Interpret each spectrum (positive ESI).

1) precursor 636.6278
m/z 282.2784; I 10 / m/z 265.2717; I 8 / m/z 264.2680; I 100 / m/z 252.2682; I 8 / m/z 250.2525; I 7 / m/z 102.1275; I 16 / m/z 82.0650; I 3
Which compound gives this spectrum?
Level 3: Cer 18:1;O2/23:0 | C41H81NO3 | [M+H]+. CE 27.5.
Assigned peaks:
282.2784: C18H36NO+
264.2680: C18H34N+
252.2682: C17H34N+
250.2525: C17H32N+
102.1275: C6H16N+

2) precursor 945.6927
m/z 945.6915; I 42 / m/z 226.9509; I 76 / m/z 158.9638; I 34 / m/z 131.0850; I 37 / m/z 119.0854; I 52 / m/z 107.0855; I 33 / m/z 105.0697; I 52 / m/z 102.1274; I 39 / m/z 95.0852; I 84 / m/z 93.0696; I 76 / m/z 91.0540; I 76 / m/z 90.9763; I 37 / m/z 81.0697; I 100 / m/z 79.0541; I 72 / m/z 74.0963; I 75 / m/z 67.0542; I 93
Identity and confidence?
Tentative composition C61H94NaO6+. CE 27.5.
Assigned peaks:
945.6915: C61H94NaO6+ precursor
131.0850: C10H11+
119.0854: C9H11+
107.0855: C8H11+
105.0697: C8H9+
95.0852: C7H11+
93.0696: C7H9+
91.0540: C7H7+
81.0697: C6H9+
79.0541: C6H7+
67.0542: C5H7+

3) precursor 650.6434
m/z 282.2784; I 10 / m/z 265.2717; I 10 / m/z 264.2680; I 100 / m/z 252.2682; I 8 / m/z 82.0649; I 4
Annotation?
Level 3: Cer 18:1;O2/24:0 | C42H83NO3 | [M+H]+. CE 27.5.
Assigned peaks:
282.2784: C18H36NO+
264.2680: C18H34N+
252.2682: C17H34N+

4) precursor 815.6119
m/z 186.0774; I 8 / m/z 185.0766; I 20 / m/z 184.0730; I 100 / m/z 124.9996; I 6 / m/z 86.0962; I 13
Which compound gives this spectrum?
Not annotated. CE 27.5.

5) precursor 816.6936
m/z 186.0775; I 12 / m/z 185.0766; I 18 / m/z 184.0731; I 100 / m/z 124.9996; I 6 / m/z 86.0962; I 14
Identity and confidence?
Unknown. CE 27.5.

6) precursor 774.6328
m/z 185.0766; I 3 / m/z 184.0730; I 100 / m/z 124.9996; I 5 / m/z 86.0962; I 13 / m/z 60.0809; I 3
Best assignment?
Lipid: PC O-36:1 (C44H88NO7P, [M+H]+). CE 27.5.
Assigned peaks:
124.9996: C2H6O4P+
86.0962: C5H12N+

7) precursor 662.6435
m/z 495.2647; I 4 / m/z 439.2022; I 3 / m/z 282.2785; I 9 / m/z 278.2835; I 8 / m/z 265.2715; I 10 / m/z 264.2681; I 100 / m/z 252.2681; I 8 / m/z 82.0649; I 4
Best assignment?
ceramide; Cer 18:1;O2/25:1; C43H83NO3; [M+H]+. CE 27.5.
Assigned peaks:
282.2785: C18H36NO+
278.2835: C19H36N+
264.2681: C18H34N+
252.2681: C17H34N+

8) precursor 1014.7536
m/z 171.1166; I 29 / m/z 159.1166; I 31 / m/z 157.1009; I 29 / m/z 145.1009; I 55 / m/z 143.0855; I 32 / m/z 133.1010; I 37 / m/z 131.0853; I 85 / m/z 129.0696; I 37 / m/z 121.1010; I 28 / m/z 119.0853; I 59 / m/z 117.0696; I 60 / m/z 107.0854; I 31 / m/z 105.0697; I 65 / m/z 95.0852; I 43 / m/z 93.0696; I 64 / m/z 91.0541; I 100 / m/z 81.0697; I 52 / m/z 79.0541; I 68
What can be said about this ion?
Composition C67H100NO6+; not identified further. Class: Glycerolipids. CE 27.5.
Assigned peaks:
171.1166: C13H15+
159.1166: C12H15+
157.1009: C12H13+
145.1009: C11H13+
143.0855: C11H11+
133.1010: C10H13+
131.0853: C10H11+
129.0696: C10H9+
121.1010: C9H13+
119.0853: C9H11+
117.0696: C9H9+
107.0854: C8H11+
105.0697: C8H9+
95.0852: C7H11+
93.0696: C7H9+
91.0541: C7H7+
81.0697: C6H9+
79.0541: C6H7+

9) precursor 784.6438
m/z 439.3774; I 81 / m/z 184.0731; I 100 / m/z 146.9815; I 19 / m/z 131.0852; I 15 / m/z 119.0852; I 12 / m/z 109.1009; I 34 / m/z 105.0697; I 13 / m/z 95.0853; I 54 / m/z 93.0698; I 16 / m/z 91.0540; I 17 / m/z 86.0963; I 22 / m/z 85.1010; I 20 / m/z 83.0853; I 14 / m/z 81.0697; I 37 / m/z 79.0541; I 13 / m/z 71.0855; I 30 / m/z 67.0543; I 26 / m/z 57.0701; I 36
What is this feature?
Level 4: C49H86NO6+. CE 27.5.
Assigned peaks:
439.3774: C27H51O4+
131.0852: C10H11+
119.0852: C9H11+
109.1009: C8H13+
105.0697: C8H9+
95.0853: C7H11+
93.0698: C7H9+
91.0540: C7H7+
86.0963: C5H12N+
85.1010: C6H13+
83.0853: C6H11+
81.0697: C6H9+
79.0541: C6H7+
71.0855: C5H11+
67.0543: C5H7+
57.0701: C4H9+

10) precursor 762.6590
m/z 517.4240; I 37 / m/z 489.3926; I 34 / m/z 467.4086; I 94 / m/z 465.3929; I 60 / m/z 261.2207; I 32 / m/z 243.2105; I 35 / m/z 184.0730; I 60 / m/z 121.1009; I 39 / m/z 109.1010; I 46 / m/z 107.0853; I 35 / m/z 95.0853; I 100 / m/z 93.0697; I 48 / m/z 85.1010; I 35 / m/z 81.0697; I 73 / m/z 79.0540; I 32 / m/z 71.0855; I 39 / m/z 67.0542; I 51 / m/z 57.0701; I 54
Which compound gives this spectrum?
Lipid: TG 44:3 (C47H84O6, [M+NH4]+). CE 27.5.
Assigned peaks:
517.4240: C33H57O4+
489.3926: C31H53O4+
467.4086: C29H55O4+
465.3929: C29H53O4+
261.2207: C18H29O+
243.2105: C18H27+
121.1009: C9H13+
109.1010: C8H13+
107.0853: C8H11+
95.0853: C7H11+
93.0697: C7H9+
85.1010: C6H13+
81.0697: C6H9+
79.0540: C6H7+
71.0855: C5H11+
67.0542: C5H7+
57.0701: C4H9+

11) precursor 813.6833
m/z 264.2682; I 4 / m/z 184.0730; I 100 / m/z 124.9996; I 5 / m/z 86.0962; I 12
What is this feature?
sphingomyelin; SM 42:2;O2; C47H93N2O6P; [M+H]+. CE 27.5.
Assigned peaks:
124.9996: C2H6O4P+
86.0962: C5H12N+

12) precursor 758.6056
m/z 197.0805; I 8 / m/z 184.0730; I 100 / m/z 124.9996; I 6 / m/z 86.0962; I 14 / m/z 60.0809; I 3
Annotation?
Composition C43H85NO7P+; not identified further. Class: Glycerophospholipids. CE 27.5.
Assigned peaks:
197.0805: C10H13O4+
124.9996: C2H6O4P+
86.0962: C5H12N+

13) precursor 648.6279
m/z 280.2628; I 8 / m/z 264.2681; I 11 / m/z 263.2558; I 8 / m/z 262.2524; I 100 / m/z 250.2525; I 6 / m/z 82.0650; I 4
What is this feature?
C42H82NO3+; most likely C42H81NO3 as [M+H]+. No structure assigned. CE 27.5.
Assigned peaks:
280.2628: C18H34NO+
264.2681: C18H34N+
262.2524: C18H32N+
250.2525: C17H32N+

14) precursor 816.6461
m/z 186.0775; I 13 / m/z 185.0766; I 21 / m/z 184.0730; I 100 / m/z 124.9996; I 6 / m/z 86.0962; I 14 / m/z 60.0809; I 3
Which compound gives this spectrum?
Level 3: PC 38:1 | C46H90NO8P | [M+H]+. Sum composition; the individual chains are not resolved. CE 27.5.
Assigned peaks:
124.9996: C2H6O4P+
86.0962: C5H12N+

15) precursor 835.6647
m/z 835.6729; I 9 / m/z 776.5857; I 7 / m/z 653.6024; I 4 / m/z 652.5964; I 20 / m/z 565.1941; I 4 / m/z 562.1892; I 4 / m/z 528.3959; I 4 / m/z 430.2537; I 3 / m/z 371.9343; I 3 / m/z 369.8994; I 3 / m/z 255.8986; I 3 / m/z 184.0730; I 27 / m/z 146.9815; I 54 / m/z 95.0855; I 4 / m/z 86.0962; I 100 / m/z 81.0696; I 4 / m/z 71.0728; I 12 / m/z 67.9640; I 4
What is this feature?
C47H93N2NaO6P+; most likely C47H93N2O6P as [M+Na]+. No structure assigned. Class: Sphingolipids. CE 27.5.
Assigned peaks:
835.6729: C47H93N2NaO6P+ precursor
146.9815: C2H5NaO4P+
95.0855: C7H11+
86.0962: C5H12N+

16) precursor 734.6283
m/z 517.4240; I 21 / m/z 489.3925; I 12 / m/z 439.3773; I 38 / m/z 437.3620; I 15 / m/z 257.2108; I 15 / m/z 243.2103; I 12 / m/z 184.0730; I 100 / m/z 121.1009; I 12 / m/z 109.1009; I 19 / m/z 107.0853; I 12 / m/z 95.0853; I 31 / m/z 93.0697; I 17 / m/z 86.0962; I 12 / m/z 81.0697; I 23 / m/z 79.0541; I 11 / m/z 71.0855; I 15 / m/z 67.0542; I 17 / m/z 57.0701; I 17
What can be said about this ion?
Precursor ion composition C45H84NO6+; no structure assigned. CE 27.5.
Assigned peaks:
517.4240: C33H57O4+
489.3925: C31H53O4+
439.3773: C27H51O4+
437.3620: C27H49O4+
257.2108: C15H29O3+
243.2103: C18H27+
121.1009: C9H13+
109.1009: C8H13+
107.0853: C8H11+
95.0853: C7H11+
93.0697: C7H9+
81.0697: C6H9+
79.0541: C6H7+
71.0855: C5H11+
67.0542: C5H7+
57.0701: C4H9+

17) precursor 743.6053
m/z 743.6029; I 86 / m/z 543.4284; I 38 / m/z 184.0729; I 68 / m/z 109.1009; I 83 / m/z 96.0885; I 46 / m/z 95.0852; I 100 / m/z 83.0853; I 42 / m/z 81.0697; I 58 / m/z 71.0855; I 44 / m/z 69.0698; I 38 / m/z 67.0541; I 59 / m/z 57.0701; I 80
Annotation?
Lipid: SM 37:2;O2 (C42H83N2O6P, [M+H]+). CE 27.5.
Assigned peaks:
743.6029: C42H84N2O6P+ precursor
543.4284: C30H60N2O4P+
109.1009: C8H13+
95.0852: C7H11+
83.0853: C6H11+
81.0697: C6H9+
71.0855: C5H11+
69.0698: C5H9+
67.0541: C5H7+
57.0701: C4H9+

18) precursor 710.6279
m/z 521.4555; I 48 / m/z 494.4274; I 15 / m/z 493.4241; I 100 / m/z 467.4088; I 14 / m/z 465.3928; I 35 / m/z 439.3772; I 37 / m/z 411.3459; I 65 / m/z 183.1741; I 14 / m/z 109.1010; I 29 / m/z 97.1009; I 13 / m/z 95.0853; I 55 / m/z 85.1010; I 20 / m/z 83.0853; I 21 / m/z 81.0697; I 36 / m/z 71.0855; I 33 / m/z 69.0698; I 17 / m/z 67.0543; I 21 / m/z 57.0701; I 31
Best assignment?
[M+NH4]+ of TG 40:1, C43H80O6 (rule-based lipid annotation). CE 27.5.
Assigned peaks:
521.4555: C33H61O4+
493.4241: C31H57O4+
467.4088: C29H55O4+
465.3928: C29H53O4+
439.3772: C27H51O4+
411.3459: C25H47O4+
183.1741: C12H23O+
109.1010: C8H13+
97.1009: C7H13+
95.0853: C7H11+
85.1010: C6H13+
83.0853: C6H11+
81.0697: C6H9+
71.0855: C5H11+
69.0698: C5H9+
67.0543: C5H7+
57.0701: C4H9+

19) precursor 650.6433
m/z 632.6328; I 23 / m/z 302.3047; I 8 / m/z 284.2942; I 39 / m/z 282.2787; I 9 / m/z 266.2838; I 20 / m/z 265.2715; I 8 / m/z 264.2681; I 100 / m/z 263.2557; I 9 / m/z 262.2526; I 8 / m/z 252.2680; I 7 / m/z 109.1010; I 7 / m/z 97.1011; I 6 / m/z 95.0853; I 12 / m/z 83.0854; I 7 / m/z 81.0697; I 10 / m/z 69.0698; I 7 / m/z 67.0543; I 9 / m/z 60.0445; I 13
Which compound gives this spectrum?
Cer 18:1;O2/24:0, C42H83NO3, [M+H]+; ceramide by its class-specific fragments. CE 27.5.
Assigned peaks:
632.6328: C42H82NO2+ (H2O lost)
302.3047: C18H40NO2+
284.2942: C18H38NO+
282.2787: C18H36NO+
266.2838: C18H36N+
264.2681: C18H34N+
262.2526: C18H32N+
252.2680: C17H34N+
109.1010: C8H13+
97.1011: C7H13+
95.0853: C7H11+
83.0854: C6H11+
81.0697: C6H9+
69.0698: C5H9+
67.0543: C5H7+
60.0445: C2H6NO+

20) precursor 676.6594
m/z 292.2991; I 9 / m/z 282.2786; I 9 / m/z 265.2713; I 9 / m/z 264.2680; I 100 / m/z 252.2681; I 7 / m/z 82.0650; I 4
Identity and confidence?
Lipid: Cer 18:1;O2/26:1 (C44H85NO3, [M+H]+). CE 27.5.
Assigned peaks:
292.2991: C20H38N+
282.2786: C18H36NO+
264.2680: C18H34N+
252.2681: C17H34N+

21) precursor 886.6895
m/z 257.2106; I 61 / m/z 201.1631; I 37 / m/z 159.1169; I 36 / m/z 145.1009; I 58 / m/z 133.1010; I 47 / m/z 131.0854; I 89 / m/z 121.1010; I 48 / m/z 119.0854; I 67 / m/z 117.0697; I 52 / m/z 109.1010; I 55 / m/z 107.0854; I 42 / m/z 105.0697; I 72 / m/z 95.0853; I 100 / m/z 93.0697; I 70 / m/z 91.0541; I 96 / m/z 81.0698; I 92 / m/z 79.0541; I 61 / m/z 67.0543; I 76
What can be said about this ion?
C57H92NO6+; most likely C57H88O6 as [M+NH4]+. No structure assigned. Class: Glycerolipids. CE 27.5.
Assigned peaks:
257.2106: C15H29O3+
201.1631: C15H21+
159.1169: C12H15+
145.1009: C11H13+
133.1010: C10H13+
131.0854: C10H11+
121.1010: C9H13+
119.0854: C9H11+
117.0697: C9H9+
109.1010: C8H13+
107.0854: C8H11+
105.0697: C8H9+
95.0853: C7H11+
93.0697: C7H9+
91.0541: C7H7+
81.0698: C6H9+
79.0541: C6H7+
67.0543: C5H7+

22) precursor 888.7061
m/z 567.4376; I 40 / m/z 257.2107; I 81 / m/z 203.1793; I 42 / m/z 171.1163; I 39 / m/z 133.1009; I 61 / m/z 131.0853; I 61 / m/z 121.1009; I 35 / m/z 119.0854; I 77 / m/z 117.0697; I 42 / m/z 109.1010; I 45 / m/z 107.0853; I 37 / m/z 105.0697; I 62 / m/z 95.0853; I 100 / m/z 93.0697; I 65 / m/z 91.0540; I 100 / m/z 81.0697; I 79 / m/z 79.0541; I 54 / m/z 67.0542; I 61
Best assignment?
C57H94NO6+; most likely C57H90O6 as [M+NH4]+. No structure assigned. Class: Glycerolipids. CE 27.5.
Assigned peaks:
257.2107: C15H29O3+
203.1793: C15H23+
171.1163: C13H15+
133.1009: C10H13+
131.0853: C10H11+
121.1009: C9H13+
119.0854: C9H11+
117.0697: C9H9+
109.1010: C8H13+
107.0853: C8H11+
105.0697: C8H9+
95.0853: C7H11+
93.0697: C7H9+
91.0540: C7H7+
81.0697: C6H9+
79.0541: C6H7+
67.0542: C5H7+

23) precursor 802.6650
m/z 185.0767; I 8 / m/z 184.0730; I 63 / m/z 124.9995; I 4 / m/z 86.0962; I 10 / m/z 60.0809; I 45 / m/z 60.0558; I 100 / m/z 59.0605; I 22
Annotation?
Level 3: PC O-38:1 | C46H92NO7P | [M+H]+. Only the total of carbons and double bonds is known. CE 27.5.
Assigned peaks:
124.9995: C2H6O4P+
86.0962: C5H12N+
60.0809: C3H10N+

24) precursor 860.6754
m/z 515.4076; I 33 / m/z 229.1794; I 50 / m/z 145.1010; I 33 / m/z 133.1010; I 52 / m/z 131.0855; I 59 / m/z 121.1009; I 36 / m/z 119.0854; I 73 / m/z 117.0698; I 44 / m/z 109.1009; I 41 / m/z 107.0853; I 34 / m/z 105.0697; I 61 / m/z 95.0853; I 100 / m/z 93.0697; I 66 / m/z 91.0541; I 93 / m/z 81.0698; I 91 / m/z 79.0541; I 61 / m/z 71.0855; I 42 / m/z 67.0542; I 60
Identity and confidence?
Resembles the [M+NH4]+ spectrum of TG 56:10 (m/z 916.7389); the precursor differs by -C4H8. Formula C55H86O6, [M+NH4]+. The formula is firmer than the structure. CE 27.5.
Assigned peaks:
515.4076: C33H55O4+
229.1794: C13H25O3+
145.1010: C11H13+
133.1010: C10H13+
131.0855: C10H11+
121.1009: C9H13+
119.0854: C9H11+
117.0698: C9H9+
109.1009: C8H13+
107.0853: C8H11+
105.0697: C8H9+
95.0853: C7H11+
93.0697: C7H9+
91.0541: C7H7+
81.0698: C6H9+
79.0541: C6H7+
67.0542: C5H7+

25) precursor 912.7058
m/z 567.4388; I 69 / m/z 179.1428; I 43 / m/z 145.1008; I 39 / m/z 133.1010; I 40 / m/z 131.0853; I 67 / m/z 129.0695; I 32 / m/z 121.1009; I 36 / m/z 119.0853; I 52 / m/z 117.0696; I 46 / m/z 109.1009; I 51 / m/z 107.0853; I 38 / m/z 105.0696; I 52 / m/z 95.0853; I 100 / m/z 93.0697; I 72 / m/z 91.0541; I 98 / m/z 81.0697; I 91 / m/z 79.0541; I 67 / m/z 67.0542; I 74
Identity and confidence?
Composition C59H94NO6+; not identified further. Class: Glycerolipids. CE 27.5.
Assigned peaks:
567.4388: C37H59O4+
179.1428: C12H19O+
145.1008: C11H13+
133.1010: C10H13+
131.0853: C10H11+
129.0695: C10H9+
121.1009: C9H13+
119.0853: C9H11+
117.0696: C9H9+
109.1009: C8H13+
107.0853: C8H11+
105.0696: C8H9+
95.0853: C7H11+
93.0697: C7H9+
91.0541: C7H7+
81.0697: C6H9+
79.0541: C6H7+
67.0542: C5H7+

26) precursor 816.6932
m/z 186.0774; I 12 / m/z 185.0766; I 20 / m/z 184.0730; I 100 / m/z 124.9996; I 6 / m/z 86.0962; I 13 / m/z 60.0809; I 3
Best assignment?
Unassigned. CE 27.5.

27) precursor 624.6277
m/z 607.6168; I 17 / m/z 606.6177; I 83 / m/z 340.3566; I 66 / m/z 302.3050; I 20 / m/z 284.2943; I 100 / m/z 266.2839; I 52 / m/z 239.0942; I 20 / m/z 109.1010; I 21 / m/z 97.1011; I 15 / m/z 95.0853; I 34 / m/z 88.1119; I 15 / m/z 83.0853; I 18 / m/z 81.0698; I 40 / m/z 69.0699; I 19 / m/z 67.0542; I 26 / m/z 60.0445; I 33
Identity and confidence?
Tentative: Cer 40:0;O2 (C40H81NO3, [M+H]+). Compound class: ceramide. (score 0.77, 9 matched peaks). CE 27.5.
Assigned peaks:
606.6177: C40H80NO2+ (H2O lost)
340.3566: C22H46NO+
302.3050: C18H40NO2+
284.2943: C18H38NO+
266.2839: C18H36N+
109.1010: C8H13+
97.1011: C7H13+
95.0853: C7H11+

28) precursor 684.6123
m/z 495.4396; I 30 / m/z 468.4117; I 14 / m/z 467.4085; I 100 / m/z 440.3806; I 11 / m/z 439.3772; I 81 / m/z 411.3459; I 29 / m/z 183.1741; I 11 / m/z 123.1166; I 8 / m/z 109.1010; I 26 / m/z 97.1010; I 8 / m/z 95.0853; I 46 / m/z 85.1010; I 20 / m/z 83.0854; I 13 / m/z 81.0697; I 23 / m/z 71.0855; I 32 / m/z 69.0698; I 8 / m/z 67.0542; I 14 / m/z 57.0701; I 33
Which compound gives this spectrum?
Lipid: TG 38:0 (C41H78O6, [M+NH4]+). Only the total of carbons and double bonds is known. CE 27.5.
Assigned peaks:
495.4396: C31H59O4+
467.4085: C29H55O4+
439.3772: C27H51O4+
411.3459: C25H47O4+
183.1741: C12H23O+
123.1166: C9H15+
109.1010: C8H13+
97.1010: C7H13+
95.0853: C7H11+
85.1010: C6H13+
83.0854: C6H11+
81.0697: C6H9+
71.0855: C5H11+
69.0698: C5H9+
67.0542: C5H7+
57.0701: C4H9+

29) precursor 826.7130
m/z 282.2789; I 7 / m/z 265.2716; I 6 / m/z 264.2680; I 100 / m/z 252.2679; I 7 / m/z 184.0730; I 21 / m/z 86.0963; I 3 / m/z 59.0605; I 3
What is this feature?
Level 3: HexCer 18:1;O2/25:0 | C49H95NO8 | [M+H]+. CE 27.5.
Assigned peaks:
282.2789: C18H36NO+
264.2680: C18H34N+
252.2679: C17H34N+
